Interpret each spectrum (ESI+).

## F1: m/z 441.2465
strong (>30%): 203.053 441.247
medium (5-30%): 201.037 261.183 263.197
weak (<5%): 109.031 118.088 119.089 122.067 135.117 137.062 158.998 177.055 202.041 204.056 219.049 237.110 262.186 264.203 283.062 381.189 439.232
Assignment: Main product ions: 203.053 C6H12NaO6+, 201.037 C6H10NaO6+. C21H38NaO8+; most likely C21H38O8 as [M+Na]+. No structure assigned. Retention time: 3.8 min.

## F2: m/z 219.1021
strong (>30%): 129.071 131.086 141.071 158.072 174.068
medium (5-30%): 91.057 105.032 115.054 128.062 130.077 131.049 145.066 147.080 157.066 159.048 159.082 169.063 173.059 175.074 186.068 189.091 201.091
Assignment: Ion formula C13H15O3+; adduct and structure open. Retention time: 3.9 min.

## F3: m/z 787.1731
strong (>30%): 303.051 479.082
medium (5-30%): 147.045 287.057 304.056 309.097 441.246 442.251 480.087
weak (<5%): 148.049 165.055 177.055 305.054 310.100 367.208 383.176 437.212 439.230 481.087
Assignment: C36H35O20+; most likely C36H34O20 as [M+H]+. No structure assigned. Class: Flavonoids. Retention time: 3.9 min.

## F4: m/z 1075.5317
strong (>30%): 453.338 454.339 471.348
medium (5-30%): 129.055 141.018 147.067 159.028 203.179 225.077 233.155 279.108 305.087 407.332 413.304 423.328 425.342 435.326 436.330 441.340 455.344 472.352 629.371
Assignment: Assigned ions: 471.348 C30H47O4+, 453.338 C30H45O3+. C52H83O23+; most likely C52H82O23 as [M+H]+. No structure assigned. Retention time: 4.1 min.

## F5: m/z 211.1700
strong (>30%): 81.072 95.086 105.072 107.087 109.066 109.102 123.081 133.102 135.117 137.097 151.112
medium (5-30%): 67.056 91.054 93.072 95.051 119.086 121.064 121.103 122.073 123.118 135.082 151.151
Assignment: Assigned ions: 151.112 C10H15O+, 135.117 C10H15+, 133.102 C10H13+, 123.081 C8H11O+, 109.102 C8H13+, 107.087 C8H11+. Ion formula C13H23O2+; adduct and structure open. Retention time: 4.1 min.

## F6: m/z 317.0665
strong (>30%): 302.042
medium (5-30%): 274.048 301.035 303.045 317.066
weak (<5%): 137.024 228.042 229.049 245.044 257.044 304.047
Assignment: Putatively 3-O-methylquercetin (C16H12O7, [M+H]+): COc1c(-c2ccc(O)c(O)c2)oc2cc(O)cc(O)c2c1=O The isomer Azaleatin (COc1cc(O)cc2oc(-c3ccc(O)c(O)c3)c(O)c(=O)c12) fits about as well. (Phenylpropanoids and polyketides / Flavonoids). Retention time: 4.2 min.

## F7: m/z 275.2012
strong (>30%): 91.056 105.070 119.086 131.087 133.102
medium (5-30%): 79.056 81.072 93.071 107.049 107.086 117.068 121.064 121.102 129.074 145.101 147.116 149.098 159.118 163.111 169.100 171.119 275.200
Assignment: Ion formula C18H27O2+; adduct and structure open. Another ion of the same compound would help confirm this. Retention time: 4.5 min.

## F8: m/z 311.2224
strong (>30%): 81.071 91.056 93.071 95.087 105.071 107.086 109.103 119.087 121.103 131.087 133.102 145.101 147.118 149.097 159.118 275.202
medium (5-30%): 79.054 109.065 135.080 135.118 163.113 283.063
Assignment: Ion formula C18H31O4+; adduct and structure open. Retention time: 4.5 min.

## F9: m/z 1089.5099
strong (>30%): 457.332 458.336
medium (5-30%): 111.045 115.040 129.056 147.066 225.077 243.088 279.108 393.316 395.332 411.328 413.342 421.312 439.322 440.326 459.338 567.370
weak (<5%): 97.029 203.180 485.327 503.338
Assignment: C52H80O24, seen as [M+H]+. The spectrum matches 3-GluA-28-Xyl(1-4)Rha(1-2)Ara Medicagenic acid (NMR), C12(C)CCC3(C(=O)OC4OCC(O)C(O)C4OC4OC(C)C(OC5OCC(O)C(O)C5O)C(O)C4O)CCC(C)(C)CC3C1=CCC1C3(C)CC(O)C(OC4OC(C(=O)O)C(O)C(O)C4O)C(C)(C(=O)O)C3CCC12C (MSI level 2). Regioisomers cannot be ruled out by MS2. Belongs to Lipids and lipid-like molecules > Prenol lipids. Retention time: 4.5 min.

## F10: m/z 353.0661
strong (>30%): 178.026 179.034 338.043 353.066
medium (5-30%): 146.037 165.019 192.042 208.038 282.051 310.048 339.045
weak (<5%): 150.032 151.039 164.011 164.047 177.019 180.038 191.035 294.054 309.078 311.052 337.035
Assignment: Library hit: Daphnoretin; C19H12O7; [M+H]+; COc1cc2cc(Oc3ccc4ccc(=O)oc4c3)c(=O)oc2cc1O. Class: Phenylpropanoids and polyketides > Coumarins and derivatives. Retention time: 4.6 min.

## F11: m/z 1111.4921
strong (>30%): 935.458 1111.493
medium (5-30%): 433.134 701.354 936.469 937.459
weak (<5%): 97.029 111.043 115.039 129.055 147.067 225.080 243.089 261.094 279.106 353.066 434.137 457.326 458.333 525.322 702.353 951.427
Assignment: Level 3: C52H80O24 | [M+Na]+ | 3-GluA-28-Xyl(1-4)Rha(1-2)Ara Medicagenic acid (NMR) or isomer | CC1OC(OC2C(OC(=O)C34CCC(C)(C)CC3C3=CCC5C6(C)CC(O)C(OC7OC(C(=O)O)C(O)C(O)C7O)C(C)(C(=O)O)C6CCC5(C)C3(C)CC4)OCC(O)C2O)C(O)C(O)C1OC1OCC(O)C(O)C1O. Class: Lipids and lipid-like molecules / Prenol lipids. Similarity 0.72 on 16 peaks. Retention time: 4.6 min.

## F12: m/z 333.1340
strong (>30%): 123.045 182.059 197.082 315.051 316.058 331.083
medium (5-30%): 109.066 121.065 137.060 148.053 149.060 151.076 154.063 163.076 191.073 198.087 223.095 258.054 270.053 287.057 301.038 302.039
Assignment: Main product ions: 197.082 C10H13O4+, 163.076 C10H11O2+, 151.076 C9H11O2+, 137.060 C8H9O2+, 123.045 C7H7O2+, 109.066 C7H9O+. C18H21O6+; most likely C18H20O6 as [M+H]+. No structure assigned. Retention time: 4.6 min.
Ranked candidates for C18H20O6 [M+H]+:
  COc1cc(C2COc3cc(O)ccc3C2)c(O)c(OC)c1OC (0.06)
  Lonchocarpan, COc1cc(O)c(OC)c(OC)c1C1COc2cc(O)ccc2C1 (0.06)
  5'-Hydroxy-3'-methoxysativan, COc1c(O)cc(C2COc3cc(O)ccc3C2)c(OC)c1OC (0.05)
  none of these (0.83)

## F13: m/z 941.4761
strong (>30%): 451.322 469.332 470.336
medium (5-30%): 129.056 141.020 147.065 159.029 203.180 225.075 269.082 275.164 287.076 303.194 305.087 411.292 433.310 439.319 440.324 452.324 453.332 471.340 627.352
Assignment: Main product ions: 469.332 C30H45O4+, 451.322 C30H43O3+, 141.020 C6H5O4+. C47H73O19+; most likely C47H72O19 as [M+H]+. No structure assigned. Retention time: 4.8 min.
Ranked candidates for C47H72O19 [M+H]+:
  Melilotussaponin O2, CC1OC(OC2C(OC3C(OC4CCC5(C)C(CCC6(C)C5CC=C5C7CC(C)(C(=O)O)CC(=O)C7(C)CCC56C)C4(C)CO)OC(C(=O)O)C(O)C3O)OCC(O)C2O)C(O)C(O)C1O (0.13)
  none of these (0.87)

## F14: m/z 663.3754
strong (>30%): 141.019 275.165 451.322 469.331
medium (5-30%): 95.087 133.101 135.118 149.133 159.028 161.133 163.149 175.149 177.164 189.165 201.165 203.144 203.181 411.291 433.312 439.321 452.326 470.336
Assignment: C36H55O11+; most likely C36H54O11 as [M+H]+. No structure assigned. Retention time: 4.8 min.
Ranked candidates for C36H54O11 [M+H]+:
  CC1(C(=O)O)CC(=O)C2(C)CCC3(C)C(=CCC4C5(C)CCC(OC6OC(C(=O)O)C(O)C(O)C6O)C(C)(CO)C5CCC43C)C2C1 (0.11)
  none of these (0.89)

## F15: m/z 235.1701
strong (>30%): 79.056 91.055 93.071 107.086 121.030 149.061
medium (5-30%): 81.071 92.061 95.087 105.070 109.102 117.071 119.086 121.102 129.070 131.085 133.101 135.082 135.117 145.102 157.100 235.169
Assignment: C15H23O2+; most likely C15H22O2 as [M+H]+. No structure assigned. Retention time: 4.8 min.

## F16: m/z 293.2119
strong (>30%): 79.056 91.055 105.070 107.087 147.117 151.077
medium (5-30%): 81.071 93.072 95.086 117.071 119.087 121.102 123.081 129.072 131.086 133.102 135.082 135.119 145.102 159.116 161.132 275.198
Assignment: C18H29O3+; most likely C18H28O3 as [M+H]+. No structure assigned. Retention time: 5.0 min.

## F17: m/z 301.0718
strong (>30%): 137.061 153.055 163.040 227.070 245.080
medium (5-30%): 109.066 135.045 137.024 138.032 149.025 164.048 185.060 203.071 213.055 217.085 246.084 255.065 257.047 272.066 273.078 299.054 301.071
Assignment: Ion formula C16H13O6+; adduct and structure open. Retention time: 5.1 min.

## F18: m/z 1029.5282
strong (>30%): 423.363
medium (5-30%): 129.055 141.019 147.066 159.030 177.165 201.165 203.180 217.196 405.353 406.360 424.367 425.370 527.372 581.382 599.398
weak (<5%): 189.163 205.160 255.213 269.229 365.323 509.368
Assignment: Fragments: 423.363 C30H47O+, 405.353 C30H45+, 217.196 C16H25+, 203.180 C15H23+, 141.019 C6H5O4+, 129.055 C6H9O3+. [M+H]+ of C51H80O21: Pisumsaponin I, CC1OC(OC2C(OC3C(OC4CCC5(C)C(CCC6(C)C5CC=C5C7CC(C)(C)CC(OC(=O)CC(=O)O)C7(C)CCC56C)C4(C)CO)OC(C(=O)O)C(O)C3O)OC(CO)C(O)C2O)C(O)C(O)C1O, or an isomer much like it. Class: Prenol lipids. Retention time: 5.1 min.
Ranked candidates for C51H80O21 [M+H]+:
  3-(4'O-Malonyl)Rha(1-2)Gal(1-2)GluA-Soyasaponenol B( NMR), CC1OC(OC2C(OC3C(OC4CCC5(C)C(CCC6(C)C5CC=C5C7CC(C)(C)CC(O)C7(C)CCC56C)C4(C)CO)OC(C(=O)O)C(O)C3O)OC(CO)C(O)C2O)C(O)C(O)C1OC(=O)CC(=O)O (0.30)
  Pisumsaponin I, CC1OC(OC2C(OC3C(OC4CCC5(C)C(CCC6(C)C5CC=C5C7CC(C)(C)CC(OC(=O)CC(=O)O)C7(C)CCC56C)C4(C)CO)OC(C(=O)O)C(O)C3O)OC(CO)C(O)C2O)C(O)C(O)C1O (0.15)
  none of these (0.55)

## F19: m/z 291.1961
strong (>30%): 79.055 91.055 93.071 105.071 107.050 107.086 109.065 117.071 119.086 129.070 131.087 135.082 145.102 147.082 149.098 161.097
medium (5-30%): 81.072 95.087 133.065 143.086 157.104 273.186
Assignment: Ion formula C18H27O3+; adduct and structure open. Retention time: 5.1 min.

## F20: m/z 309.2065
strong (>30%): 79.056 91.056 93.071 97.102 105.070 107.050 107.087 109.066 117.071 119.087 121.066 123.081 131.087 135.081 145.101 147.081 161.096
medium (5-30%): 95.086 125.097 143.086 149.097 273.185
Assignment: Main product ions: 135.081 C9H11O+, 131.087 C10H11+, 123.081 C8H11O+, 105.070 C8H9+. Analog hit: FA 18:4+1O | CCC=CCC1C(=O)C=CC1CCCCCCCC(=O)O | [M+H-H2O]+ | delta +34.0055 | +H2O2. Ion formula C18H29O4+. Most simply two hydroxyls across a double bond, position undetermined. The formula is firmer than the structure. Retention time: 5.1 min.

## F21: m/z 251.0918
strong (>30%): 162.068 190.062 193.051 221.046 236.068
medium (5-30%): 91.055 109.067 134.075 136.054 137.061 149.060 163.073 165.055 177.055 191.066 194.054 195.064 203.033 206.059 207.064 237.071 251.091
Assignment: C13H15O5+; most likely C13H14O5 as [M+H]+. No structure assigned. Class: Coumarins and derivatives. Retention time: 5.2 min.

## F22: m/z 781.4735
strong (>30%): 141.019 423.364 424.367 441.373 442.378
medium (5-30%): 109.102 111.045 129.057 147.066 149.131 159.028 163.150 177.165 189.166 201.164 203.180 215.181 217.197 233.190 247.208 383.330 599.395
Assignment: C42H69O13+; most likely C42H68O13 as [M+H]+. No structure assigned. Class: Prenol lipids. Retention time: 5.3 min.

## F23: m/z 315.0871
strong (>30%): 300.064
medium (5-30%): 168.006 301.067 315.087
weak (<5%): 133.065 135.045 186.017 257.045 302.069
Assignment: [M+H]+, C17H14O6, COc1ccc(-c2cc(=O)c3c(O)c(OC)c(O)cc3o2)cc1, Pectolinarigenin [level 2] Could also be Velutin (COc1cc(O)c2c(=O)cc(-c3ccc(O)c(OC)c3)oc2c1). Class: Flavonoids. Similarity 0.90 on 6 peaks. Retention time: 5.3 min.

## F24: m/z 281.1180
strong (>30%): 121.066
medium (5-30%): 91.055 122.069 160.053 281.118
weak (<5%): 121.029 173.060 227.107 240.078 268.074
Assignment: Ion formula C18H17O3+; adduct and structure open. Class: Benzopyrans. Retention time: 5.6 min.

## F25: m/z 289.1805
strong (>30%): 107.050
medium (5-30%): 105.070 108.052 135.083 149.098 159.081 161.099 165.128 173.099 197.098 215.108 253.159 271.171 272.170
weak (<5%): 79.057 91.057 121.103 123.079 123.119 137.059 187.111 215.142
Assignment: Ion formula C18H25O3+; adduct and structure open. Retention time: 5.9 min.
Ranked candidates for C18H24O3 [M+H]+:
  Estriol, CC12CCC3c4ccc(O)cc4CCC3C1CC(O)C2O (0.28)
  CC12CCC3c4ccc(O)cc4CCC3C1(O)CCC2O (0.04)
  none of these (0.68)

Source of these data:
Organism or sample type: Ceratotherium simum simum
MS platform: maXis
Study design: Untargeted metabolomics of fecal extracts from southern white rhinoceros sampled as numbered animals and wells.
This injection: material: feces; extract: methanol; method: C18 RP-UHPLC, positive mode, Bruker maXis Impact
Data set: SD Zoo - TheWilds - Maxis
Repository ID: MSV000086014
